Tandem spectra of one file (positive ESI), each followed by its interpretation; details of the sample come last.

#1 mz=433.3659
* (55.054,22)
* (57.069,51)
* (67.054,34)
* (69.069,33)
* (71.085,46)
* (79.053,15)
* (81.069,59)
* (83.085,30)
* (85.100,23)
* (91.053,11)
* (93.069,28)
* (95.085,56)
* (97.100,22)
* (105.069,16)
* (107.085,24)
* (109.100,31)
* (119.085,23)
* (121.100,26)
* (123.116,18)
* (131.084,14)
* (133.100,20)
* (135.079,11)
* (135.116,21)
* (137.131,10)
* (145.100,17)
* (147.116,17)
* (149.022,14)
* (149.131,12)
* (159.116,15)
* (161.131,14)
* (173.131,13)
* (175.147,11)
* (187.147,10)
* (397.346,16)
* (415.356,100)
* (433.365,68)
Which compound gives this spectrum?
The ion is C28H49O3+. RT 14.0 min.
Peak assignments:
  55.054 C4H7+
  57.069 C4H9+
  67.054 C5H7+
  69.069 C5H9+
  71.085 C5H11+
  79.053 C6H7+
  81.069 C6H9+
  83.085 C6H11+
  85.100 C6H13+
  91.053 C7H7+
  93.069 C7H9+
  95.085 C7H11+
  97.100 C7H13+
  105.069 C8H9+
  107.085 C8H11+
  109.100 C8H13+
  119.085 C9H11+
  121.100 C9H13+
  123.116 C9H15+
  131.084 C10H11+
  133.100 C10H13+
  135.079 C9H11O+
  135.116 C10H15+
  137.131 C10H17+
  145.100 C11H13+
  147.116 C11H15+
  149.131 C11H17+
  159.116 C12H15+
  161.131 C12H17+
  173.131 C13H17+
  175.147 C13H19+
  187.147 C14H19+
  415.356 C28H47O2+ loss of H2O
  433.365 precursor

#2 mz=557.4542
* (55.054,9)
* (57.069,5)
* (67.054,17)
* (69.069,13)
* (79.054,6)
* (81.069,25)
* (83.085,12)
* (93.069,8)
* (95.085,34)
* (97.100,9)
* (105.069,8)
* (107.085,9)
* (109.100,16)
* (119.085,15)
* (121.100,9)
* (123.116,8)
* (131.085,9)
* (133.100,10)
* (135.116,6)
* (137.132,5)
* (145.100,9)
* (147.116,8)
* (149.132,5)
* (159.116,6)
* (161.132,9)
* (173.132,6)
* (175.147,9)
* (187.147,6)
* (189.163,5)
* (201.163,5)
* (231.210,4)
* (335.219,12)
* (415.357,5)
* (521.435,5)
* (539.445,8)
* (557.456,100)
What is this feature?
Unassigned. RT 14.0 min.

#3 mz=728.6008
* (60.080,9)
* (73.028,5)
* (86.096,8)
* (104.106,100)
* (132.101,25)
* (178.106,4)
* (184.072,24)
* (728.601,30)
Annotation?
Best ion formula, uncertain: C42H82NO8+. RT 14.0 min.
Peak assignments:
  60.080 C3H10N+
  73.028 C3H5O2+
  86.096 C5H12N+
  104.106 C5H14NO+
  132.101 C6H14NO2+
  178.106 C7H16NO4+
  184.072 C9H12O4+•
  728.601 precursor

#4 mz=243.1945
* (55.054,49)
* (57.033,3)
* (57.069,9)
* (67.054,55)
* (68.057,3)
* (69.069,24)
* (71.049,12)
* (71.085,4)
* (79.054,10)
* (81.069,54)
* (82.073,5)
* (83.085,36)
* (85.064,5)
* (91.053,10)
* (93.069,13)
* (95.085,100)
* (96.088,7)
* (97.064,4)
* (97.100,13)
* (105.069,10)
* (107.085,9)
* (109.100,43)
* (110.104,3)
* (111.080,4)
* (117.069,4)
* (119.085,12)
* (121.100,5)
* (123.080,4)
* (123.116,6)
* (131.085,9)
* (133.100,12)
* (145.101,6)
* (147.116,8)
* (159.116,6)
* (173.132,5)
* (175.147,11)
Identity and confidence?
Ion C14H27O3+, likely [M+H]+ of C14H26O3; structure open. RT 14.1 min.
Peak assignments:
  55.054 C4H7+
  57.069 C4H9+
  67.054 C5H7+
  69.069 C5H9+
  71.049 C4H7O+
  71.085 C5H11+
  79.054 C6H7+
  81.069 C6H9+
  83.085 C6H11+
  85.064 C5H9O+
  91.053 C7H7+
  93.069 C7H9+
  95.085 C7H11+
  97.064 C6H9O+
  97.100 C7H13+
  105.069 C8H9+
  107.085 C8H11+
  109.100 C8H13+
  111.080 C7H11O+
  117.069 C9H9+
  119.085 C9H11+
  121.100 C9H13+
  123.080 C8H11O+
  123.116 C9H15+
  131.085 C10H11+
  133.100 C10H13+
  145.101 C11H13+ loss of C3H14O3
  147.116 C11H15+ loss of C3H12O3
  159.116 C12H15+ loss of C2H12O3
  173.132 C13H17+ loss of CH10O3
  175.147 C13H19+ loss of CH8O3

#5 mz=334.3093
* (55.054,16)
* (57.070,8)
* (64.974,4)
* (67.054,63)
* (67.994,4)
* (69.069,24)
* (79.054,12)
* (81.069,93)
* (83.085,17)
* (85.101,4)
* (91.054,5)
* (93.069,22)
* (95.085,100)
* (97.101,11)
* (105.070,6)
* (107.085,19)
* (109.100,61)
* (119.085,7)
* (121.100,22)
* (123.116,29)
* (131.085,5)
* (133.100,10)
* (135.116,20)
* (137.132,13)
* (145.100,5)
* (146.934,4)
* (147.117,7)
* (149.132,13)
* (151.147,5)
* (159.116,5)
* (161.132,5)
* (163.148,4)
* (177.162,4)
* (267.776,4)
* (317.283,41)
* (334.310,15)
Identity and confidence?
The ion is C22H40NO+. Class: Fatty Acyls. RT 14.1 min.
Peak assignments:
  55.054 C4H7+
  57.070 C4H9+
  67.054 C5H7+
  69.069 C5H9+
  79.054 C6H7+
  81.069 C6H9+
  83.085 C6H11+
  91.054 C7H7+
  93.069 C7H9+
  95.085 C7H11+
  97.101 C7H13+
  105.070 C8H9+
  107.085 C8H11+
  109.100 C8H13+
  119.085 C9H11+
  121.100 C9H13+
  123.116 C9H15+
  131.085 C10H11+
  133.100 C10H13+
  135.116 C10H15+
  137.132 C10H17+
  145.100 C11H13+
  147.117 C11H15+
  149.132 C11H17+
  151.147 C11H19+
  159.116 C12H15+
  161.132 C12H17+
  163.148 C12H19+
  177.162 C13H21+
  334.310 precursor

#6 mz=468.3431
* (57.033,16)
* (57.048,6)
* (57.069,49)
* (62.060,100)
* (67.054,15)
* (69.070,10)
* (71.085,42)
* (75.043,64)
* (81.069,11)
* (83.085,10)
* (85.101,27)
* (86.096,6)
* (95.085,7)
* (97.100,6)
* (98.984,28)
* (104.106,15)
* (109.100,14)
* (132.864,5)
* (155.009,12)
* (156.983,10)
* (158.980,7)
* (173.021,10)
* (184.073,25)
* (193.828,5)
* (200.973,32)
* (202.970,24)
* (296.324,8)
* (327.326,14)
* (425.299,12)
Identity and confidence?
The ion is C23H51NO6P+. RT 14.1 min.
Peak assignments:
  57.033 C3H5O+
  57.069 C4H9+
  62.060 C2H8NO+
  67.054 C5H7+
  69.070 C5H9+
  71.085 C5H11+
  75.043 C3H7O2+
  81.069 C6H9+
  83.085 C6H11+
  85.101 C6H13+
  86.096 C5H12N+
  95.085 C7H11+
  97.100 C7H13+
  98.984 H4O4P+
  104.106 C5H14NO+
  109.100 C8H13+
  155.009 C3H8O5P+
  173.021 C3H10O6P+
  184.073 C5H15NO4P+
  425.299 C21H46O6P+ loss of C2H5N

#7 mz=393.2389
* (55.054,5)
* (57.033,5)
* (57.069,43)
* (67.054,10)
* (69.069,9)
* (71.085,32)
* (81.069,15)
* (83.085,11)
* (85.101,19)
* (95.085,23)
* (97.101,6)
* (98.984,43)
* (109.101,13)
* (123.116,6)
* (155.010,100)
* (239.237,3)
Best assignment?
The ion is C19H38O6P+. Class: Glycerophospholipids. RT 14.2 min.
Peak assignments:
  55.054 C4H7+
  57.033 C3H5O+
  57.069 C4H9+
  67.054 C5H7+
  69.069 C5H9+
  71.085 C5H11+
  81.069 C6H9+
  83.085 C6H11+
  85.101 C6H13+
  95.085 C7H11+
  97.101 C7H13+
  98.984 H4O4P+
  109.101 C8H13+
  123.116 C9H15+
  155.010 C3H8O5P+
Structure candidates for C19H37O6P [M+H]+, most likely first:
  0.30 CPA(16:0/0:0), CCCCCCCCCCCCCCCC(=O)OCC1COP(=O)(O)O1
  0.70 other

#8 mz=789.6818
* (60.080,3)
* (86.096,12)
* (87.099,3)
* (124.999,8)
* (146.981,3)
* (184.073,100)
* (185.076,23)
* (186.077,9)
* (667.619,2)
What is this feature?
Ion C45H94N2O6P+, likely [M+H]+ of C45H93N2O6P; structure open. Class: Sphingolipids. RT 14.2 min.
Peak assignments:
  86.096 C5H12N+
  124.999 C2H6O4P+
  184.073 C5H15NO4P+

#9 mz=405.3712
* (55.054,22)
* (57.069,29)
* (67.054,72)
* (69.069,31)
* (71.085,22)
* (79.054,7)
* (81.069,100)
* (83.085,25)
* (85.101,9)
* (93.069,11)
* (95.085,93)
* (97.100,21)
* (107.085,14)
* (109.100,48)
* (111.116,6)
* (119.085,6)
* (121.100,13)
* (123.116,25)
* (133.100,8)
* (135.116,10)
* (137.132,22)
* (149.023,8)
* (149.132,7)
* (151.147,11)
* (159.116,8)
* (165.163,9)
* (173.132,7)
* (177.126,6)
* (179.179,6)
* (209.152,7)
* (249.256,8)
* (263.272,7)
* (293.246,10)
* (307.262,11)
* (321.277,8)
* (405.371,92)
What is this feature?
The ion is C27H49O2+. Class: Fatty Acyls. RT 14.2 min.
Peak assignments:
  55.054 C4H7+
  57.069 C4H9+
  67.054 C5H7+
  69.069 C5H9+
  71.085 C5H11+
  79.054 C6H7+
  81.069 C6H9+
  83.085 C6H11+
  85.101 C6H13+
  93.069 C7H9+
  95.085 C7H11+
  97.100 C7H13+
  107.085 C8H11+
  109.100 C8H13+
  111.116 C8H15+
  119.085 C9H11+
  121.100 C9H13+
  123.116 C9H15+
  133.100 C10H13+
  135.116 C10H15+
  137.132 C10H17+
  149.132 C11H17+
  151.147 C11H19+
  159.116 C12H15+
  165.163 C12H21+
  173.132 C13H17+
  177.126 C12H17O+
  179.179 C13H23+
  209.152 C13H21O2+
  249.256 C18H33+
  263.272 C19H35+
  293.246 C19H33O2+
  307.262 C20H35O2+ loss of C7H14
  321.277 C21H37O2+ loss of C6H12
  405.371 precursor

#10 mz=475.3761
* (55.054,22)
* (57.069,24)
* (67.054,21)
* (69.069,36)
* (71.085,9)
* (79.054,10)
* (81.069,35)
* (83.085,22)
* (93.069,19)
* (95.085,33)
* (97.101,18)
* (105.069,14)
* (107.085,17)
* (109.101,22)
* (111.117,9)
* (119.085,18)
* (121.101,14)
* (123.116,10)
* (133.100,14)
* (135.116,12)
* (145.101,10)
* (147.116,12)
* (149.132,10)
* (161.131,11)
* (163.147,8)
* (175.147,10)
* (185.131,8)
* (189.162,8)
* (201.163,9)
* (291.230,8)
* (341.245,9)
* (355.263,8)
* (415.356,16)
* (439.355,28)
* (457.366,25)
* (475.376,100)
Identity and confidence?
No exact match. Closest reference: Panaxatriol, CC1(C)CCCC(C)(C2CCC3(C)C2C(O)CC2C4(C)CCC(O)C(C)(C)C4C(O)CC23C)O1 ([M+H-H2O]+ 459.3833), shifted by +15.9949 (+O). That gives C30H51O4+. Treat the relationship as a lead only. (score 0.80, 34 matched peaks). RT 14.2 min.
Peak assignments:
  57.069 C4H9+
  67.054 C5H7+
  69.069 C5H9+
  79.054 C6H7+
  81.069 C6H9+
  83.085 C6H11+
  93.069 C7H9+
  95.085 C7H11+
  105.069 C8H9+
  107.085 C8H11+
  109.101 C8H13+
  119.085 C9H11+
  121.101 C9H13+
  123.116 C9H15+
  133.100 C10H13+
  135.116 C10H15+
  145.101 C11H13+
  147.116 C11H15+
  149.132 C11H17+
  161.131 C12H17+
  163.147 C12H19+
  175.147 C13H19+
  185.131 C14H17+
  189.162 C14H21+
  201.163 C15H21+
  439.355 C30H47O2+ loss of 2 H2O
  475.376 precursor

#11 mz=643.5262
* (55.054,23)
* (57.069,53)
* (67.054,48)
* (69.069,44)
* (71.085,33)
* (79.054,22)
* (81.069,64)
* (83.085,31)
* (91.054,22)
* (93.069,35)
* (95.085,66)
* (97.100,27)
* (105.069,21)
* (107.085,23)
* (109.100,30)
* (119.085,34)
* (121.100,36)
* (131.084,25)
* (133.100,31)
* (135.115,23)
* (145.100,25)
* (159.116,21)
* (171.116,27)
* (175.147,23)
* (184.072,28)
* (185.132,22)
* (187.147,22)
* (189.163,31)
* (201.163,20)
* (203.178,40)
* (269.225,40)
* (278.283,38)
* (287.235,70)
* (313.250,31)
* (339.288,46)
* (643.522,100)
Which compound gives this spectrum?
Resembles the [M+H]+ spectrum of DG 36:6 (m/z 613.4827); the precursor differs by +C2H6. So [M+H]+ of C41H70O5. The formula is firmer than the structure. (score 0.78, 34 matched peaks). RT 14.2 min.
Peak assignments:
  55.054 C4H7+
  57.069 C4H9+
  67.054 C5H7+
  69.069 C5H9+
  71.085 C5H11+
  79.054 C6H7+
  81.069 C6H9+
  83.085 C6H11+
  91.054 C7H7+
  93.069 C7H9+
  95.085 C7H11+
  97.100 C7H13+
  105.069 C8H9+
  107.085 C8H11+
  109.100 C8H13+
  119.085 C9H11+
  121.100 C9H13+
  131.084 C10H11+
  133.100 C10H13+
  135.115 C10H15+
  145.100 C11H13+
  159.116 C12H15+
  171.116 C13H15+
  175.147 C13H19+
  185.132 C14H17+
  187.147 C14H19+
  189.163 C14H21+
  201.163 C15H21+
  203.178 C15H23+
  643.522 precursor

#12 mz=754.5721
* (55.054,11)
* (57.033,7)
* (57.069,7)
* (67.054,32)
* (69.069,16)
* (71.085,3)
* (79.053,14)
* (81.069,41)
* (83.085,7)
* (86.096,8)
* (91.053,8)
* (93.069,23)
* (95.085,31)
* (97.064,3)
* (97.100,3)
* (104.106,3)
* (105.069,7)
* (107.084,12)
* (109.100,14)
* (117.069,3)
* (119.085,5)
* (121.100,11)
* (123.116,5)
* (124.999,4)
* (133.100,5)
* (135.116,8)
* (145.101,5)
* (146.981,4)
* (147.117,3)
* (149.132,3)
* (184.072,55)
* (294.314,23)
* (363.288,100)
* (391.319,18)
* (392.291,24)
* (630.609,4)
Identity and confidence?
The ion is C43H81NO7P+. Class: Glycerophospholipids. RT 14.2 min.
Peak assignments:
  55.054 C4H7+
  57.033 C3H5O+
  57.069 C4H9+
  67.054 C5H7+
  69.069 C5H9+
  79.053 C6H7+
  81.069 C6H9+
  83.085 C6H11+
  86.096 C5H12N+
  91.053 C7H7+
  93.069 C7H9+
  95.085 C7H11+
  105.069 C8H9+
  107.084 C8H11+
  109.100 C8H13+
  119.085 C9H11+
  121.100 C9H13+
  123.116 C9H15+
  124.999 C2H6O4P+
  133.100 C10H13+
  135.116 C10H15+
  145.101 C11H13+
  184.072 C5H15NO4P+
  294.314 C20H40N+
  363.288 C23H39O3+
  392.291 C27H38NO+

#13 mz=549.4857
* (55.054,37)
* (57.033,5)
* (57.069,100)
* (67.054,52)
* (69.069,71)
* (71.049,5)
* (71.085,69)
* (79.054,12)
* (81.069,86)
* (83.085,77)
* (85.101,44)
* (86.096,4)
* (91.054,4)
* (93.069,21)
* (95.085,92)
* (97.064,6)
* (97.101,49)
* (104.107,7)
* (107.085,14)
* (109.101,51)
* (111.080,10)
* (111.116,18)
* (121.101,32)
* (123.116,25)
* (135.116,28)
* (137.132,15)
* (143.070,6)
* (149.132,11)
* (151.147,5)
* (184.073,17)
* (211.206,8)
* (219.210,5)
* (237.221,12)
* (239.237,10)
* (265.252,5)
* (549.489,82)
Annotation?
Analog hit: DG 34:1 | [M+H-H2O]+ | delta -28.0313 | -C2H4. That gives C35H65O4+. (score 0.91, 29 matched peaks). RT 14.2 min.
Peak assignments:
  55.054 C4H7+
  57.033 C3H5O+
  57.069 C4H9+
  67.054 C5H7+
  69.069 C5H9+
  71.049 C4H7O+
  71.085 C5H11+
  79.054 C6H7+
  81.069 C6H9+
  83.085 C6H11+
  85.101 C6H13+
  93.069 C7H9+
  95.085 C7H11+
  97.101 C7H13+
  107.085 C8H11+
  109.101 C8H13+
  111.080 C7H11O+
  111.116 C8H15+
  121.101 C9H13+
  123.116 C9H15+
  135.116 C10H15+
  137.132 C10H17+
  149.132 C11H17+
  151.147 C11H19+
  219.210 C16H27+
  549.489 precursor

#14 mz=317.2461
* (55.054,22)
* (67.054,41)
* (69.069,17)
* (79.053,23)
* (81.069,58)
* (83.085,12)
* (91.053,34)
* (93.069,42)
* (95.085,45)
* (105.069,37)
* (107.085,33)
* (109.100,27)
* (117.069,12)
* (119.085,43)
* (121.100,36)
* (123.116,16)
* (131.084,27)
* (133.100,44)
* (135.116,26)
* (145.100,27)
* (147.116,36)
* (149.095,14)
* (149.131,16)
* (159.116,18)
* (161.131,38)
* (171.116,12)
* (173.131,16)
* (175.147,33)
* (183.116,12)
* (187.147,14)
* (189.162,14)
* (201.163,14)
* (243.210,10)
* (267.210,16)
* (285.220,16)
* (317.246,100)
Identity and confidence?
The ion is C21H33O2+. RT 14.2 min.
Peak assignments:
  55.054 C4H7+
  67.054 C5H7+
  69.069 C5H9+
  79.053 C6H7+
  81.069 C6H9+
  83.085 C6H11+
  91.053 C7H7+
  93.069 C7H9+
  95.085 C7H11+
  105.069 C8H9+
  107.085 C8H11+
  109.100 C8H13+
  117.069 C9H9+
  119.085 C9H11+
  121.100 C9H13+
  123.116 C9H15+
  131.084 C10H11+
  133.100 C10H13+
  135.116 C10H15+
  145.100 C11H13+
  147.116 C11H15+
  149.095 C10H13O+
  149.131 C11H17+
  159.116 C12H15+
  161.131 C12H17+
  171.116 C13H15+
  173.131 C13H17+
  175.147 C13H19+
  187.147 C14H19+
  189.162 C14H21+
  201.163 C15H21+
  243.210 C18H27+ loss of C3H6O2
  267.210 C20H27+ loss of CH6O2
  285.220 C20H29O+ loss of CH4O
  317.246 precursor

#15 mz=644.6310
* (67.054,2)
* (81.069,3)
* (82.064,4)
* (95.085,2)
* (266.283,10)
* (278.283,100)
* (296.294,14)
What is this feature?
Ion C43H82NO2+, likely [M+H-H2O]+ of C43H83NO3; structure open. RT 14.2 min.
Peak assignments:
  82.064 C5H8N+
  266.283 C18H36N+
  278.283 C19H36N+
  296.294 C19H38NO+

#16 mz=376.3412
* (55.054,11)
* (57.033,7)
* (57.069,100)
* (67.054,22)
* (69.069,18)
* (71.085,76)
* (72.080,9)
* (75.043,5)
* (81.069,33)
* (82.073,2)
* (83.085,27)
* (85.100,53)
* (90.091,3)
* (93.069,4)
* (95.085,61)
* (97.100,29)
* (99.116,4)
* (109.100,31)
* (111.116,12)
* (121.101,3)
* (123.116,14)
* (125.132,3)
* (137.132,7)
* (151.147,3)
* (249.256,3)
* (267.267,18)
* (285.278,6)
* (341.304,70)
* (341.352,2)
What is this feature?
The ion is C21H46NO4+. Class: Glycerolipids. RT 14.2 min.
Peak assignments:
  55.054 C4H7+
  57.033 C3H5O+
  57.069 C4H9+
  67.054 C5H7+
  69.069 C5H9+
  71.085 C5H11+
  75.043 C3H7O2+
  81.069 C6H9+
  83.085 C6H11+
  85.100 C6H13+
  95.085 C7H11+
  97.100 C7H13+
  109.100 C8H13+
  111.116 C8H15+
  123.116 C9H15+
  137.132 C10H17+
  267.267 C18H35O+
  341.304 C21H41O3+ loss of H2O + NH3

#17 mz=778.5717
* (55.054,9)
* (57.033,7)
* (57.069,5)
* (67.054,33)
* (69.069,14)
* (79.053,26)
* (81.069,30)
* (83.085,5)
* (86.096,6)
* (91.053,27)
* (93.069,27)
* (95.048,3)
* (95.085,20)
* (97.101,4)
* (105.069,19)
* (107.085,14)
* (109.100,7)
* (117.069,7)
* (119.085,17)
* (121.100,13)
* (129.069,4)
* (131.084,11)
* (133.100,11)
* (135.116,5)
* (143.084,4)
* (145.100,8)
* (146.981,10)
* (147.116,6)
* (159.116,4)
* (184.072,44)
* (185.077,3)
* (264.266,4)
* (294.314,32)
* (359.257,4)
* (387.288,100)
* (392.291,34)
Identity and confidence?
Ion C45H81NO7P+, likely [M+H]+ of C45H80NO7P; structure open. Class: Glycerophospholipids. RT 14.3 min.
Peak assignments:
  55.054 C4H7+
  57.033 C3H5O+
  57.069 C4H9+
  67.054 C5H7+
  69.069 C5H9+
  79.053 C6H7+
  81.069 C6H9+
  83.085 C6H11+
  86.096 C5H12N+
  91.053 C7H7+
  93.069 C7H9+
  95.085 C7H11+
  97.101 C7H13+
  105.069 C8H9+
  107.085 C8H11+
  109.100 C8H13+
  117.069 C9H9+
  119.085 C9H11+
  121.100 C9H13+
  129.069 C10H9+
  131.084 C10H11+
  133.100 C10H13+
  135.116 C10H15+
  143.084 C11H11+
  145.100 C11H13+
  147.116 C11H15+
  159.116 C12H15+
  184.072 C5H15NO4P+
  264.266 C18H34N+
  294.314 C20H40N+
  387.288 C25H39O3+
  392.291 C27H38NO+

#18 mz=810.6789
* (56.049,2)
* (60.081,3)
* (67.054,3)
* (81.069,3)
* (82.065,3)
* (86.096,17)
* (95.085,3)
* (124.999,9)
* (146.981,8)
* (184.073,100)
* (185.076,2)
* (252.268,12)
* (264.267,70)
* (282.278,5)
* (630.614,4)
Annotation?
Level 3: HexCer 18:1;O2/24:1 | C48H91NO8 | [M+H]+. RT 14.3 min.
Peak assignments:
  252.268 C17H34N+
  264.267 C18H34N+
  282.278 C18H36NO+

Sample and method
Organism or sample type: Homo sapiens
MS platform: Orbitrap Fusion Lumos
Material: plasma (NIST RM 8231 suite)
Method: C18 HSS T3, positive mode
Extract: cold ethanol protein precipitation
Group: suite 1 material C
Data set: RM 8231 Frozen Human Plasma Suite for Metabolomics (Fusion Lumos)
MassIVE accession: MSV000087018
